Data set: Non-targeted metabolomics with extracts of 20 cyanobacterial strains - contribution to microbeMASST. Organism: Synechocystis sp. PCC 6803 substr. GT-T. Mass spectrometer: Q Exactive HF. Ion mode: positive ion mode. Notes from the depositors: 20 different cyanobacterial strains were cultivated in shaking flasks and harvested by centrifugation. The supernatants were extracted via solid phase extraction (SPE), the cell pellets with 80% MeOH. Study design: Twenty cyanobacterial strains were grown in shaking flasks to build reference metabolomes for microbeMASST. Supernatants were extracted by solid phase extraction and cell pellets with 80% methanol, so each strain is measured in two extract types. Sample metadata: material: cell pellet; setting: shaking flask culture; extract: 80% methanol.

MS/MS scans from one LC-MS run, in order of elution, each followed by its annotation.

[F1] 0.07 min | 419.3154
Peak: 57.0706 / 57 [C4H9+]
Peak: 71.0862 / 100 [C5H11+]
Peak: 85.1017 / 49 [C6H13+]
Peak: 149.0235 / 96 [C8H5O3+]
Annotation: Level 4: C26H42O4 | [M+H]+.

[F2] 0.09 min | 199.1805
Peak: 55.0550 / 6 [C4H7+]
Peak: 69.0705 / 5 [C5H9+]
Peak: 72.0451 / 7 [C3H6NO+]
Peak: 74.0970 / 100 [C4H12N+]
Peak: 83.0860 / 8 [C6H11+]
Peak: 100.0762 / 33 [C5H10NO+]
Peak: 117.1025 / 4 [C5H13N2O+]
Peak: 199.1806 / 22 [C11H23N2O+ precursor]
Annotation: Likely formula C11H22N2O ([M+H]+, ion C11H23N2O+).
Chance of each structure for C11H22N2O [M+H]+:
- 3-cyclohexyl-1,1-diethylurea, CCN(CC)C(=O)NC1CCCCC1 (20%)
- not listed (80%)

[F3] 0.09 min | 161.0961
Peak: 73.0474 / 5
Peak: 75.0266 / 16
Peak: 91.0546 / 10 [C7H7+]
Peak: 93.0371 / 26
Peak: 93.0544 / 7
Peak: 105.0701 / 16 [C8H9+]
Peak: 119.0856 / 18 [C9H11+]
Peak: 133.0649 / 100 [C9H9O+]
Peak: 133.1012 / 8 [C10H13+]
Peak: 161.0962 / 70 [C11H13O+ precursor]
Annotation: Ion formula C11H13O+; adduct and structure open.

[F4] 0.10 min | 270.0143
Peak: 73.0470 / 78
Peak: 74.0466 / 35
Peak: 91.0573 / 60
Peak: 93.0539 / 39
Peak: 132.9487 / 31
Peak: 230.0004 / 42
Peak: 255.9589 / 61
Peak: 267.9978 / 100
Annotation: No annotation.

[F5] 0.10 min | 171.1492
Peak: 55.0549 / 10 [C4H7+]
Peak: 72.0450 / 88 [C3H6NO+]
Peak: 83.0861 / 28 [C6H11+]
Peak: 89.0714 / 100 [C3H9N2O+]
Peak: 171.1493 / 84 [C9H19N2O+ precursor]
Annotation: Likely formula C9H18N2O ([M+H]+, ion C9H19N2O+).
Chance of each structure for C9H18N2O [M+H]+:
- 3-Cyclohexyl-1,1-dimethylurea, CN(C)C(=O)NC1CCCCC1 (28%)
- not listed (72%)

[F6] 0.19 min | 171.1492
Peak: 55.0549 / 12 [C4H7+]
Peak: 72.0450 / 91 [C3H6NO+]
Peak: 83.0861 / 26 [C6H11+]
Peak: 89.0715 / 100 [C3H9N2O+]
Peak: 171.1493 / 85 [C9H19N2O+ precursor]
Annotation: Likely formula C9H18N2O ([M+H]+, ion C9H19N2O+).
Chance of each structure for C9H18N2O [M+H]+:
- 3-Cyclohexyl-1,1-dimethylurea, CN(C)C(=O)NC1CCCCC1 (28%)
- not listed (72%)

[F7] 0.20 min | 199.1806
Peak: 69.0705 / 4 [C5H9+]
Peak: 72.0449 / 5 [C3H6NO+]
Peak: 74.0971 / 100 [C4H12N+]
Peak: 83.0860 / 7 [C6H11+]
Peak: 100.0761 / 31 [C5H10NO+]
Peak: 199.1807 / 24 [C11H23N2O+ precursor]
Annotation: Likely formula C11H22N2O ([M+H]+, ion C11H23N2O+). Likely class: Organic carbonic acids and derivatives.
Chance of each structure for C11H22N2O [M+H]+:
- 3-cyclohexyl-1,1-diethylurea, CCN(CC)C(=O)NC1CCCCC1 (20%)
- not listed (80%)

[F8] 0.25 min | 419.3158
Peak: 57.0706 / 54 [C4H9+]
Peak: 71.0862 / 100 [C5H11+]
Peak: 85.1018 / 48 [C6H13+]
Peak: 149.0236 / 97 [C8H5O3+]
Peak: 251.9387 / 7
Peak: 367.2335 / 7
Annotation: C26H43O4+ fits the precursor and fragments; [M+H]+ of C26H42O4. Structure not assigned.

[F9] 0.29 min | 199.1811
Peak: 72.0450 / 6 [C3H6NO+]
Peak: 74.0971 / 100 [C4H12N+]
Peak: 83.0862 / 9 [C6H11+]
Peak: 100.0761 / 30 [C5H10NO+]
Peak: 199.1806 / 20 [C11H23N2O+ precursor]
Annotation: Likely formula C11H22N2O ([M+H]+, ion C11H23N2O+).
Chance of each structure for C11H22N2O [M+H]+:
- 3-cyclohexyl-1,1-diethylurea, CCN(CC)C(=O)NC1CCCCC1 (20%)
- not listed (80%)

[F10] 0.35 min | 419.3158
Peak: 57.0706 / 47 [C4H9+]
Peak: 63.8975 / 7
Peak: 71.0861 / 100 [C5H11+]
Peak: 76.8866 / 5
Peak: 85.1017 / 44 [C6H13+]
Peak: 149.0235 / 83 [C8H5O3+]
Peak: 229.9348 / 6
Peak: 410.8683 / 6
Annotation: Level 4: C26H42O4 | [M+H]+.

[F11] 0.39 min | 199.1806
Peak: 55.0550 / 8 [C4H7+]
Peak: 69.0706 / 11 [C5H9+]
Peak: 72.0452 / 6 [C3H6NO+]
Peak: 74.0970 / 100 [C4H12N+]
Peak: 83.0862 / 11 [C6H11+]
Peak: 100.0762 / 27 [C5H10NO+]
Peak: 193.9475 / 6
Peak: 194.9436 / 27
Peak: 199.1807 / 26 [C11H23N2O+ precursor]
Annotation: Likely formula C11H22N2O ([M+H]+, ion C11H23N2O+).
Chance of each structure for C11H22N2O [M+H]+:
- 3-cyclohexyl-1,1-diethylurea, CCN(CC)C(=O)NC1CCCCC1 (20%)
- not listed (80%)

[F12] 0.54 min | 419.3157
Peak: 57.0706 / 40 [C4H9+]
Peak: 71.0861 / 100 [C5H11+]
Peak: 85.1016 / 49 [C6H13+]
Peak: 129.8316 / 7
Peak: 149.0233 / 95 [C8H5O3+]
Peak: 222.8680 / 8
Peak: 222.8899 / 12
Peak: 371.1185 / 5
Peak: 390.2581 / 6
Annotation: Formula C26H42O4 ([M+H]+), rings plus double bonds: 6. No structure assigned.

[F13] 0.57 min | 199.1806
Peak: 55.0549 / 6 [C4H7+]
Peak: 69.0704 / 8 [C5H9+]
Peak: 72.0448 / 6 [C3H6NO+]
Peak: 74.0970 / 100 [C4H12N+]
Peak: 83.0861 / 9 [C6H11+]
Peak: 100.0761 / 33 [C5H10NO+]
Peak: 193.9470 / 7
Peak: 194.9434 / 21
Peak: 199.1808 / 22 [C11H23N2O+ precursor]
Annotation: Likely formula C11H22N2O ([M+H]+, ion C11H23N2O+). Likely class: Organic carbonic acids and derivatives.
Chance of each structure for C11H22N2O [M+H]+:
- 3-cyclohexyl-1,1-diethylurea, CCN(CC)C(=O)NC1CCCCC1 (20%)
- not listed (80%)

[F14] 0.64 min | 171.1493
Peak: 55.0550 / 9 [C4H7+]
Peak: 72.0450 / 87 [C3H6NO+]
Peak: 83.0861 / 26 [C6H11+]
Peak: 89.0714 / 100 [C3H9N2O+]
Peak: 171.1493 / 85 [C9H19N2O+ precursor]
Annotation: Likely formula C9H18N2O ([M+H]+, ion C9H19N2O+).
Chance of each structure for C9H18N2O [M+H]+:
- 3-Cyclohexyl-1,1-dimethylurea, CN(C)C(=O)NC1CCCCC1 (28%)
- not listed (72%)

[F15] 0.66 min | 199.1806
Peak: 69.0704 / 6 [C5H9+]
Peak: 72.0449 / 8 [C3H6NO+]
Peak: 74.0970 / 100 [C4H12N+]
Peak: 83.0861 / 9 [C6H11+]
Peak: 100.0761 / 32 [C5H10NO+]
Peak: 193.9472 / 6
Peak: 194.9435 / 21
Peak: 199.1808 / 24 [C11H23N2O+ precursor]
Annotation: Likely formula C11H22N2O ([M+H]+, ion C11H23N2O+).
Chance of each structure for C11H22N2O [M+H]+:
- 3-cyclohexyl-1,1-diethylurea, CCN(CC)C(=O)NC1CCCCC1 (20%)
- not listed (80%)

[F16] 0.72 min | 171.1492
Peak: 55.0550 / 10 [C4H7+]
Peak: 72.0450 / 86 [C3H6NO+]
Peak: 83.0861 / 29 [C6H11+]
Peak: 89.0714 / 100 [C3H9N2O+]
Peak: 165.9865 / 5
Peak: 171.1493 / 86 [C9H19N2O+ precursor]
Annotation: Likely formula C9H18N2O ([M+H]+, ion C9H19N2O+).
Chance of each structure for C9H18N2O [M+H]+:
- 3-Cyclohexyl-1,1-dimethylurea, CN(C)C(=O)NC1CCCCC1 (28%)
- not listed (72%)

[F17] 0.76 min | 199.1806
Peak: 55.0549 / 5 [C4H7+]
Peak: 69.0703 / 4 [C5H9+]
Peak: 74.0970 / 100 [C4H12N+]
Peak: 83.0862 / 8 [C6H11+]
Peak: 100.0761 / 31 [C5H10NO+]
Peak: 193.9473 / 7
Peak: 194.9438 / 19
Peak: 199.1805 / 23 [C11H23N2O+ precursor]
Annotation: Likely formula C11H22N2O ([M+H]+, ion C11H23N2O+).
Chance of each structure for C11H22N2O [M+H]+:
- 3-cyclohexyl-1,1-diethylurea, CCN(CC)C(=O)NC1CCCCC1 (20%)
- not listed (80%)

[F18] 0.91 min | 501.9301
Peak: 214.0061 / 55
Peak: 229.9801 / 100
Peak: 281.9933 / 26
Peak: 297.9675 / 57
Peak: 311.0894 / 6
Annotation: Unknown.

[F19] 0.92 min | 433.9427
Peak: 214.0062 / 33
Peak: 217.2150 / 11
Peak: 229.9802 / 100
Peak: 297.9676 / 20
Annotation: Not annotated.

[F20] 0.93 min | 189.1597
Peak: 60.0815 / 34 [C3H10N+]
Peak: 84.0813 / 100 [C5H10N+]
Peak: 130.0863 / 61 [C6H12NO2+]
Peak: 189.1597 / 28 [C9H21N2O2+ precursor]
Annotation: Ion formula C9H21N2O2+; adduct and structure open.

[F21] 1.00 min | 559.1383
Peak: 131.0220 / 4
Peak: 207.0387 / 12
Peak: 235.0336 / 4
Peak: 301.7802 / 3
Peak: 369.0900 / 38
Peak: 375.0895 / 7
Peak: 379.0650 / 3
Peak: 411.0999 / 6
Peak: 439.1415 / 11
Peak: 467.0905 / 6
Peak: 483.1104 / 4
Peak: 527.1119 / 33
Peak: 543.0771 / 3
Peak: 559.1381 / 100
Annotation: Not annotated.

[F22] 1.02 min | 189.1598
Peak: 60.0815 / 34 [C3H10N+]
Peak: 84.0813 / 100 [C5H10N+]
Peak: 130.0864 / 64 [C6H12NO2+]
Peak: 189.1598 / 32 [C9H21N2O2+ precursor]
Annotation: Ion formula C9H21N2O2+; adduct and structure open.

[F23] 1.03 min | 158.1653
Peak: 58.0659 / 10 [C3H8N+]
Peak: 70.0658 / 56 [C4H8N+]
Peak: 72.0814 / 100 [C4H10N+]
Peak: 84.0813 / 69 [C5H10N+]
Peak: 86.0970 / 5 [C5H12N+]
Peak: 89.1078 / 56 [C4H13N2+]
Peak: 98.0970 / 17 [C6H12N+]
Peak: 113.0600 / 7
Peak: 115.1232 / 8 [C6H15N2+]
Peak: 148.9770 / 8
Annotation: Likely formula C8H19N3 ([M+H]+, ion C8H20N3+).
Chance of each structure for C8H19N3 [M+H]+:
- NCC=CCNCCCCN (in silico) (15%)
- CNCCCNCC=CCN (in silico) (3%)
- not listed (82%)

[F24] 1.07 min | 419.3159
Peak: 57.0705 / 48 [C4H9+]
Peak: 71.0862 / 100 [C5H11+]
Peak: 76.0190 / 5
Peak: 85.1017 / 42 [C6H13+]
Peak: 99.9006 / 5
Peak: 131.9786 / 5
Peak: 149.0237 / 79 [C8H5O3+]
Peak: 164.9311 / 6
Peak: 224.2849 / 6
Peak: 309.0265 / 5
Annotation: Formula C26H42O4 ([M+H]+), rings plus double bonds: 6. No structure assigned.

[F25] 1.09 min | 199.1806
Peak: 72.0447 / 7 [C3H6NO+]
Peak: 74.0971 / 100 [C4H12N+]
Peak: 83.0861 / 8 [C6H11+]
Peak: 100.0762 / 33 [C5H10NO+]
Peak: 199.1807 / 22 [C11H23N2O+ precursor]
Annotation: Likely formula C11H22N2O ([M+H]+, ion C11H23N2O+).
Chance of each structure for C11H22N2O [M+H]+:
- 3-cyclohexyl-1,1-diethylurea, CCN(CC)C(=O)NC1CCCCC1 (20%)
- not listed (80%)

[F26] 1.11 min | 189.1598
Peak: 60.0815 / 34 [C3H10N+]
Peak: 84.0813 / 100 [C5H10N+]
Peak: 130.0864 / 62 [C6H12NO2+]
Peak: 189.1598 / 29 [C9H21N2O2+ precursor]
Annotation: Ion formula C9H21N2O2+; adduct and structure open.

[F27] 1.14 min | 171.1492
Peak: 55.0549 / 8 [C4H7+]
Peak: 72.0450 / 82 [C3H6NO+]
Peak: 83.0860 / 26 [C6H11+]
Peak: 89.0715 / 100 [C3H9N2O+]
Peak: 100.0760 / 4 [C5H10NO+]
Peak: 171.1493 / 85 [C9H19N2O+ precursor]
Annotation: Likely formula C9H18N2O ([M+H]+, ion C9H19N2O+).
Chance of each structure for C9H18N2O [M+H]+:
- 3-Cyclohexyl-1,1-dimethylurea, CN(C)C(=O)NC1CCCCC1 (28%)
- not listed (72%)

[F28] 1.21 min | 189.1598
Peak: 60.0815 / 33 [C3H10N+]
Peak: 84.0813 / 100 [C5H10N+]
Peak: 130.0864 / 64 [C6H12NO2+]
Peak: 189.1598 / 29 [C9H21N2O2+ precursor]
Annotation: Ion formula C9H21N2O2+; adduct and structure open. Likely class: Carboxylic acids and derivatives.

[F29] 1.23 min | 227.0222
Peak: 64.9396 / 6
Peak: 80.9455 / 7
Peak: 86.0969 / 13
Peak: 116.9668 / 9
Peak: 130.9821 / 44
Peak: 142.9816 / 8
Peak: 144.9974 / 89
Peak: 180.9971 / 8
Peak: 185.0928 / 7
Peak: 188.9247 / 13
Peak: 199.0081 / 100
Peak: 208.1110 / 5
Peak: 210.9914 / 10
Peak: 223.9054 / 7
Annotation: Unknown.

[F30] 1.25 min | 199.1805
Peak: 55.0549 / 4 [C4H7+]
Peak: 72.0449 / 7 [C3H6NO+]
Peak: 74.0970 / 100 [C4H12N+]
Peak: 83.0859 / 6 [C6H11+]
Peak: 100.0761 / 32 [C5H10NO+]
Peak: 130.9819 / 13
Peak: 156.9982 / 5
Peak: 170.9765 / 6
Peak: 199.1803 / 25 [C11H23N2O+ precursor]
Annotation: Likely formula C11H22N2O ([M+H]+, ion C11H23N2O+). Likely class: Organic carbonic acids and derivatives.
Chance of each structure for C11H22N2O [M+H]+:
- 3-cyclohexyl-1,1-diethylurea, CCN(CC)C(=O)NC1CCCCC1 (20%)
- not listed (80%)

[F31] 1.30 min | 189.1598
Peak: 60.0814 / 33 [C3H10N+]
Peak: 84.0813 / 100 [C5H10N+]
Peak: 130.0863 / 62 [C6H12NO2+]
Peak: 168.0558 / 5
Peak: 189.1596 / 30 [C9H21N2O2+ precursor]
Annotation: Ion formula C9H21N2O2+; adduct and structure open.

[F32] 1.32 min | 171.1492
Peak: 55.0549 / 10 [C4H7+]
Peak: 72.0450 / 83 [C3H6NO+]
Peak: 83.0862 / 23 [C6H11+]
Peak: 89.0715 / 100 [C3H9N2O+]
Peak: 171.1494 / 87 [C9H19N2O+ precursor]
Annotation: Likely formula C9H18N2O ([M+H]+, ion C9H19N2O+).
Chance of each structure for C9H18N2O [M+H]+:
- 3-Cyclohexyl-1,1-dimethylurea, CN(C)C(=O)NC1CCCCC1 (28%)
- not listed (72%)

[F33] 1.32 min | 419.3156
Peak: 57.0706 / 39 [C4H9+]
Peak: 71.0861 / 100 [C5H11+]
Peak: 85.1016 / 46 [C6H13+]
Peak: 135.8442 / 5
Peak: 149.0235 / 77 [C8H5O3+]
Annotation: Best formula C26H42O4 as [M+H]+; not identified further.
